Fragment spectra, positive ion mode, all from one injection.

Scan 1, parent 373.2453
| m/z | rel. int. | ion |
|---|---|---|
| 70.0659 | 13 | C4H8N+ |
| 72.0816 | 100 | C4H10N+ |
| 84.0451 | 4 | C4H6NO+ |
| 84.0814 | 7 | C5H10N+ |
| 86.0971 | 17 | C5H12N+ |
| 116.0710 | 7 | C5H10NO2+ |
| 118.0867 | 4 | C5H12NO2+ |
| 129.1025 | 36 | C6H13N2O+ |
| 157.0974 | 29 | C7H13N2O2+ |
| 180.0771 | 13 | C8H10N3O2+ |
| 201.1238 | 4 |  |
| 211.1446 | 7 | C11H19N2O2+ |
| 217.1551 | 32 | C10H21N2O3+ |
| 256.1661 | 6 | C12H22N3O3+ |
Call: Ion C17H33N4O5+, likely [M+H]+ of C17H32N4O5; structure open. (p = 0.96). Observed at 8.6 min.

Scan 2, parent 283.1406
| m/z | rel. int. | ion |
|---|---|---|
| 60.0566 | 12 |  |
| 70.0660 | 28 | C4H8N+ |
| 72.0816 | 17 | C4H10N+ |
| 84.0815 | 28 | C5H10N+ |
| 86.0971 | 12 | C5H12N+ |
| 114.1031 | 16 | C5H12N3+ |
| 116.0711 | 15 | C5H10NO2+ |
| 130.0978 | 14 | C5H12N3O+ |
| 178.0866 | 18 | C10H12NO2+ |
| 180.1021 | 35 | C10H14NO2+ |
| 180.1144 | 11 | C9H14N3O+ |
| 222.1242 | 25 | C11H16N3O2+ (CH3NO2 lost) |
| 266.1142 | 53 | C12H16N3O4+ (NH3 lost) |
| 283.1406 | 100 | precursor |
Call: Ion formula probably C12H19N4O4+. (p = 0.79). Observed at 8.6 min.

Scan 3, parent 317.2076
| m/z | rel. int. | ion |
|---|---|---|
| 70.0659 | 5 | C4H8N+ |
| 84.0814 | 100 | C5H10N+ |
| 85.0402 | 11 | C3H5N2O+ |
| 86.0970 | 5 | C5H12N+ |
| 116.0710 | 4 |  |
| 125.0964 | 4 | C8H13O+ |
| 129.1025 | 74 | C6H13N2O+ |
| 130.0865 | 23 | C6H12NO2+ |
| 147.1129 | 34 | C6H15N2O2+ |
| 236.1647 | 5 | C14H22NO2+ (CH7NO3 lost) |
| 253.1913 | 9 | C14H25N2O2+ (CH2O2 + H2O lost) |
| 254.1753 | 14 | C14H24NO3+ (CH5NO2 lost) |
| 281.1863 | 36 | C15H25N2O3+ (2 H2O lost) |
| 317.2073 | 87 | precursor |
Call: Ion C15H29N2O5+, likely [M+H]+ of C15H28N2O5; structure open. (p = 0.99). Observed at 8.6 min.
Ranked candidates for C15H28N2O5 [M+H]+: 9-[[(1S)-5-amino-1-carboxypentyl]amino]-9-oxononanoic acid, NCCCCC(NC(=O)CCCCCCCC(=O)O)C(=O)O (in silico): 13%; 9-[[(5S)-5-amino-5-carboxypentyl]amino]-9-oxononanoic acid, NC(CCCCNC(=O)CCCCCCCC(=O)O)C(=O)O: 8%; none of these: 79%

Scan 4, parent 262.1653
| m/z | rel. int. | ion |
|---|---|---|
| 70.0659 | 3 |  |
| 84.0815 | 2 |  |
| 88.0399 | 8 | C3H6NO2+ |
| 116.0710 | 13 | C5H10NO2+ |
| 120.0812 | 9 | C8H10N+ |
| 166.1230 | 4 |  |
| 182.1544 | 11 | C11H20NO+ (CH4O4 lost) |
| 184.1335 | 100 | C10H18NO2+ (C2H6O3 lost) |
| 191.1068 | 4 | C12H15O2+ (H9NO3 lost) |
| 202.1442 | 9 | C10H20NO3+ (C2H4O2 lost) |
| 208.1336 | 6 | C12H18NO2+ (3 H2O lost) |
| 226.1440 | 23 | C12H20NO3+ (2 H2O lost) |
| 244.1547 | 6 | C12H22NO4+ (H2O lost) |
| 262.1653 | 27 | precursor |
Call: Composition C12H24NO5+; not identified further. (p = 1.00). Observed at 8.6 min.

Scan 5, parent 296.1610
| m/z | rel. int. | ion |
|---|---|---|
| 84.0814 | 4 | C5H10N+ |
| 86.0971 | 5 | C5H12N+ |
| 120.0811 | 2 |  |
| 149.1075 | 2 |  |
| 191.1180 | 100 | C11H15N2O+ |
| 192.1215 | 3 |  |
| 208.1449 | 2 |  |
| 212.1396 | 2 |  |
| 233.1288 | 3 |  |
| 236.1396 | 5 | C12H18N3O2+ (C2H4O2 lost) |
| 254.1500 | 37 | C12H20N3O3+ (C2H2O lost) |
| 278.1505 | 2 |  |
| 296.1609 | 12 | precursor |
Call: Ion formula probably C14H22N3O4+. (p = 0.66). Observed at 8.6 min.
Ranked candidates for C14H18N2O4 [M+NH4]+: 2-(2-acetamidopropanoylamino)-3-phenylpropanoic acid, CC(=O)NC(C)C(=O)NC(Cc1ccccc1)C(=O)O: 15%; none of these: 85%

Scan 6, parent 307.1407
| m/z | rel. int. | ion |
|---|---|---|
| 70.0660 | 26 | C4H8N+ |
| 72.0816 | 13 | C4H10N+ |
| 84.0452 | 7 | C4H6NO+ |
| 84.0815 | 28 | C5H10N+ |
| 86.0971 | 22 | C5H12N+ |
| 110.0718 | 10 | C5H8N3+ |
| 116.0711 | 17 | C5H10NO2+ |
| 130.0866 | 7 | C6H12NO2+ |
| 230.0814 | 24 | C13H12NO3+ (CH7N3O lost) |
| 248.0921 | 63 | C13H14NO4+ (CH5N3 lost) |
| 265.1187 | 18 | C13H17N2O4+ (CH2N2 lost) |
| 272.1037 | 9 | C14H14N3O3+ (H2O + NH3 lost) |
| 290.1141 | 72 | C14H16N3O4+ (NH3 lost) |
| 307.1407 | 100 | precursor |
Call: Ion C14H19N4O4+; neutral C14H18N4O4, RDBE 8; structure open. Observed at 8.6 min.

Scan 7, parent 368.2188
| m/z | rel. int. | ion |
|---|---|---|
| 70.0660 | 10 | C4H8N+ |
| 72.0816 | 3 | C4H10N+ |
| 84.0815 | 9 | C5H10N+ |
| 86.0971 | 6 | C5H12N+ |
| 110.0718 | 8 | C5H8N3+ |
| 116.0711 | 4 | C5H10NO2+ |
| 120.0813 | 3 | C8H10N+ |
| 129.1026 | 3 | C6H13N2O+ |
| 130.0867 | 4 | C6H12NO2+ |
| 156.0771 | 7 | C6H10N3O2+ |
| 239.1394 | 6 | C12H19N2O3+ |
| 322.2133 | 19 | C17H28N3O3+ (CH2O2 lost) |
| 323.1964 | 5 |  |
| 368.2184 | 100 | precursor |
Call: Ion formula probably C18H30N3O5+. (p = 0.51). Observed at 8.7 min.

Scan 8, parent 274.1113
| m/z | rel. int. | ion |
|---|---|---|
| 67.0551 | 17 | C5H7+ |
| 84.0815 | 23 | C5H10N+ |
| 91.0549 | 52 | C7H7+ |
| 93.0705 | 16 | C7H9+ |
| 105.0704 | 59 | C8H9+ |
| 119.0496 | 52 | C8H7O+ |
| 133.0652 | 37 | C9H9O+ |
| 135.0808 | 17 | C9H11O+ |
| 137.0600 | 44 | C8H9O2+ |
| 151.0757 | 89 | C9H11O2+ |
| 161.0600 | 35 | C10H9O2+ |
| 179.0706 | 100 | C10H11O3+ (C2H9NOS lost) |
| 197.0814 | 92 | C10H13O4+ (C2H7NS lost) |
| 257.0848 | 32 | C12H17O4S+ (NH3 lost) |
Call: Ion formula probably C12H20NO4S+. (p = 0.81). Observed at 8.7 min.

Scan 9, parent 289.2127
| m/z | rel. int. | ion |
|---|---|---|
| 70.0660 | 14 | C4H8N+ |
| 72.0816 | 32 | C4H10N+ |
| 84.0815 | 16 | C5H10N+ |
| 86.0972 | 9 | C5H12N+ |
| 116.0711 | 9 | C5H10NO2+ |
| 120.0812 | 7 | C8H10N+ |
| 198.9888 | 19 |  |
| 226.1805 | 7 | C13H24NO2+ (CH5NO2 lost) |
| 244.9942 | 17 |  |
| 253.1915 | 16 | C14H25N2O2+ (2 H2O lost) |
| 254.1753 | 7 | C14H24NO3+ (H2O + NH3 lost) |
| 271.2023 | 10 | C14H27N2O3+ (H2O lost) |
| 272.1862 | 71 | C14H26NO4+ (NH3 lost) |
| 289.2128 | 100 | precursor |
Call: Composition C14H29N2O4+; not identified further. (p = 1.00). Observed at 8.7 min.

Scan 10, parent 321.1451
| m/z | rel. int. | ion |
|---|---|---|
| 70.0674 | 32 |  |
| 72.0830 | 14 |  |
| 84.0831 | 39 |  |
| 86.0987 | 23 |  |
| 110.0735 | 12 |  |
| 116.0728 | 37 |  |
| 120.0830 | 11 |  |
| 188.0711 | 12 | C11H10NO2+ |
| 226.0867 | 21 | C14H12NO2+ (C2H9NO3 lost) |
| 230.1180 | 22 | C14H16NO2+ (C2H5NO3 lost) |
| 244.0971 | 11 | C14H14NO3+ (C2H7NO2 lost) |
| 277.1190 | 37 | C14H17N2O4+ (C2H4O lost) |
| 303.1420 | 10 |  |
| 304.1187 | 100 | C16H18NO5+ (NH3 lost) |
Call: Composition C16H21N2O5+; not identified further. (p = 0.99). Observed at 8.7 min.

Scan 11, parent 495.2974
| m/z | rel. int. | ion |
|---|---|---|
| 70.0660 | 4 | C4H8N+ |
| 72.0816 | 3 | C4H10N+ |
| 84.0815 | 5 | C5H10N+ |
| 86.0971 | 5 | C5H12N+ |
| 100.0763 | 3 | C5H10NO+ |
| 129.1026 | 3 | C6H13N2O+ |
| 155.1181 | 2 | C8H15N2O+ |
| 201.1239 | 3 | C9H17N2O3+ |
| 267.1096 | 3 | C11H15N4O4+ |
| 421.2133 | 3 | C25H29N2O4+ (C3H10N2 lost) |
| 452.2556 | 14 | C26H34N3O4+ (C2H5N lost) |
| 466.2713 | 36 | C27H36N3O4+ (CH3N lost) |
| 478.2715 | 8 | C28H36N3O4+ (NH3 lost) |
| 495.2974 | 100 | precursor |
Call: Ion C28H39N4O4+, likely [M+H]+ of C28H38N4O4; structure open. (p = 0.94). Observed at 8.7 min.
Ranked candidates for C28H38N4O4 [M+H]+: O=C1CC2NCCCNCCCCN(CCCN1)C(=O)CCc1ccc(O)c(c1)Oc1ccc2cc1 (in silico): 11%; O=C1CC(c2ccc(O)cc2)NCCCNCCCCN(C(=O)C=Cc2ccc(O)cc2)CCCN1: 4%; O=C1CC2NCCCNCCCCN(CCCN1)C(=O)C(Cc1ccc(O)cc1)c1cc2ccc1O (in silico): 3%; none of these: 82%

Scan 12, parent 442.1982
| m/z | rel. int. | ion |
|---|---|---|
| 70.0660 | 10 | C4H8N+ |
| 72.0816 | 7 | C4H10N+ |
| 84.0815 | 5 | C5H10N+ |
| 86.0971 | 7 | C5H12N+ |
| 119.0733 | 6 |  |
| 120.0812 | 5 | C8H10N+ |
| 254.1181 | 8 | C16H16NO2+ |
| 269.1291 | 21 | C16H17N2O2+ |
| 298.1081 | 11 | C17H16NO4+ |
| 315.1343 | 100 | C17H19N2O4+ |
| 368.1974 | 5 | C21H26N3O3+ (C2H2O3 lost) |
| 369.1812 | 6 | C21H25N2O4+ (C2H3NO2 lost) |
| 379.1662 | 6 | C22H23N2O4+ (CH5NO2 lost) |
| 414.2034 | 16 | C22H28N3O5+ (CO lost) |
Call: Ion C23H28N3O6+, likely [M+H]+ of C23H27N3O6; structure open. Likely class: Carboxylic acids and derivatives. (p = 0.98). Observed at 8.7 min.
Ranked candidates for C23H27N3O6 [M+H]+: CC(C)C1NC(=O)C(N)Cc2ccc(O)c(c2)Oc2ccc(cc2)CC(C(=O)O)NC1=O (in silico): 17%; none of these: 83%

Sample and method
Source: Mus musculus
Acquired on: Q-Exactive
Study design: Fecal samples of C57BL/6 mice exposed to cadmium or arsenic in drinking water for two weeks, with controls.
Run details: medium: drinking water; method: nanoLC Q-Exactive positive DDA; strain: C57BL/6; time: 2 weeks exposure; material: feces
Project: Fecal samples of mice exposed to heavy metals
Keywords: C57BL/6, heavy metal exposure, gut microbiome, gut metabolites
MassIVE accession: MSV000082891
